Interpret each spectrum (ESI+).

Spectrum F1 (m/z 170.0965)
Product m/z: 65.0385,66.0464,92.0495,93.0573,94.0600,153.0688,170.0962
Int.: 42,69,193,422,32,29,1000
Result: The precursor loses C6H6 (benzene) to 92.0495. Diphenylamine, C12H11N, [M+H]+, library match (level 2). SMILES c1ccc(Nc2ccccc2)cc1. Class: Benzene and substituted derivatives. tR 845 s.

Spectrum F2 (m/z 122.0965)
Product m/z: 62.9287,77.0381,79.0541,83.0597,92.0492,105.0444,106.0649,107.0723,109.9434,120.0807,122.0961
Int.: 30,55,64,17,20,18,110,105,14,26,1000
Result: Main product ions: 106.0649 C7H8N+, 92.0492 C6H6N+, 79.0541 C6H7+, 77.0381 C6H5+. Likely formula C8H11N ([M+H]+, ion C8H12N+). Likely class: Pyridines and derivatives. Confidence 0.88. tR 1645 s.
Possible structures for C8H11N [M+H]+ (probability): 22% 2,4,6-Trimethylpyridine, Cc1cc(C)nc(C)c1 | 4% 2,3,6-trimethylpyridine, Cc1ccc(C)c(C)n1 | 3% 2,4,5-trimethylpyridine, Cc1cc(C)c(C)cn1 | 71% not listed

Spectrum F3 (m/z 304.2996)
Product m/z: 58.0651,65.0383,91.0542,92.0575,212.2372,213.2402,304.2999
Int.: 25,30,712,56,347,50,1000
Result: Fragment formulas: 212.2372 C14H30N+, 91.0542 C7H7+. [M]+ of C21H38N: Benzododecinium, CCCCCCCCCCCC[N+](C)(C)Cc1ccccc1, or an isomer much like it. Likely class: Benzene and substituted derivatives. Confidence 0.95. tR 918 s.
Possible structures for C21H38N [M]+ (probability): 95% Benzododecinium, CCCCCCCCCCCC[N+](C)(C)Cc1ccccc1 | 5% not listed

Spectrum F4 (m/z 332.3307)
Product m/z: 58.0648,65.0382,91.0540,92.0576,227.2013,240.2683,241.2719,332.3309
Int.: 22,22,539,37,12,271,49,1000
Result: Main product ions: 240.2683 C16H34N+, 91.0540 C7H7+. [M]+ of C23H42N: Benzyl-dimethyl-tetradecylammonium, CCCCCCCCCCCCCC[N+](C)(C)Cc1ccccc1, or an isomer much like it. Likely class: Benzene and substituted derivatives. Confidence 0.96. tR 999 s.
Possible structures for C23H42N [M]+ (probability): 96% Benzyl-dimethyl-tetradecylammonium, CCCCCCCCCCCCCC[N+](C)(C)Cc1ccccc1 | 4% not listed

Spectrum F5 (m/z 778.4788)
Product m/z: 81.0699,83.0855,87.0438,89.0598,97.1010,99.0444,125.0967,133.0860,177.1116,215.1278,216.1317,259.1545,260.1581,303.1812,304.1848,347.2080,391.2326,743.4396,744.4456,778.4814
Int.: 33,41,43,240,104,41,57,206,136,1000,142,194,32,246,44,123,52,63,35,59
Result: Main product ions: 303.1812 C15H27O6+, 215.1278 C11H19O4+, 133.0860 C6H13O3+, 89.0598 C4H9O2+. Likely formula C35H68O17 ([M+NH4]+, ion C35H72NO17+). Confidence 0.97. tR 687 s.
Possible structures for C35H68O17 [M+NH4]+ (probability): 22% O=C(O)CCCCCCCC(=O)OCCOCCOCCOCCOCCOCCOCCOCCOCCOCCOCCOCCOCCO (in silico) | 78% not listed

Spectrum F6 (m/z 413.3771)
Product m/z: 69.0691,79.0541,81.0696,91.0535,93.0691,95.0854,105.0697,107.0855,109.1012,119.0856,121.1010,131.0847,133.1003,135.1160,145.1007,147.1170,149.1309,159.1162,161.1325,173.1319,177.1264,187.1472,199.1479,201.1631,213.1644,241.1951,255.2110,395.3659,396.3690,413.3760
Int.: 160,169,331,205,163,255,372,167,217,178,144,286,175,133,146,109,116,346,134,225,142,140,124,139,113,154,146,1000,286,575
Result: Fragments: 395.3659 C29H47+, 105.0697 C8H9+. Ion formula C29H49O+; adduct and structure open. Likely class: Steroids and steroid derivatives. Confidence 1.00. tR 1118 s.

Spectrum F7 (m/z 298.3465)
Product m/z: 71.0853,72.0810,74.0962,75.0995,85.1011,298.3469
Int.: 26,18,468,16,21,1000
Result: Main product ions: 74.0962 C4H12N+, 71.0853 C5H11+. Ion formula C20H44N+; adduct and structure open. Likely class: Organonitrogen compounds. Confidence 1.00. tR 1003 s.

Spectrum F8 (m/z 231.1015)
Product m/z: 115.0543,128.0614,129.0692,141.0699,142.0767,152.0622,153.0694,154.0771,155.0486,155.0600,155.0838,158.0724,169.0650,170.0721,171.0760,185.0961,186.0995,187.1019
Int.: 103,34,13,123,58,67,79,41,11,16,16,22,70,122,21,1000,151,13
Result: Main product ions: 185.0961 C13H13O+, 141.0699 C11H9+, 115.0543 C9H7+. Likely formula C14H14O3 ([M+H]+, ion C14H15O3+). Likely class: Naphthalenes. Confidence 1.00. tR 740 s.

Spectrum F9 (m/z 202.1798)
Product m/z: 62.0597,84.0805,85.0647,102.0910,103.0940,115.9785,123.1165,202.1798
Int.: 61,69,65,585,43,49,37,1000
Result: Characteristic ions: 84.0805 tetrahydropyridinium (piperidine type). [M+H]+ of 4-Hydroxy-1-(2-hydroxyethyl)-2,2,6,6-tetramethylpiperidine (C11H23NO2); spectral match. CC1(C)CC(O)CC(C)(C)N1CCO. tR 1645 s.

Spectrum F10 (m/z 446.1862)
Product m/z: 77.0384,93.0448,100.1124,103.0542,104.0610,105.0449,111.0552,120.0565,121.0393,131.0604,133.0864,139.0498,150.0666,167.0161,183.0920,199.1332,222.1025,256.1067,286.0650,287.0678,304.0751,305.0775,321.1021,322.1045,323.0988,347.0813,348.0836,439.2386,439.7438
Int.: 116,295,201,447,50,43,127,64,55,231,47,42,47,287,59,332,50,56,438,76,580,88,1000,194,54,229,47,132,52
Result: Peaks explained: 321.1021 C14H17N4O3S+, 304.0751 C14H14N3O3S+. Likely formula C21H27N5O4S ([M+H]+, ion C21H28N5O4S+). Likely class: Benzene and substituted derivatives. Confidence 0.98. tR 731 s.

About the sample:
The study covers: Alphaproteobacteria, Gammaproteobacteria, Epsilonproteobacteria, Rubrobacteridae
MS platform: maXis
Preparation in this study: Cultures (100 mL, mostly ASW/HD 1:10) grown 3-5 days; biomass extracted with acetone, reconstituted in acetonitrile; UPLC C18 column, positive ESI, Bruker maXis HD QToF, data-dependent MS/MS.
Material: bacterial cells
Method: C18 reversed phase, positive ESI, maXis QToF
Extract: acetone extract of biomass
Data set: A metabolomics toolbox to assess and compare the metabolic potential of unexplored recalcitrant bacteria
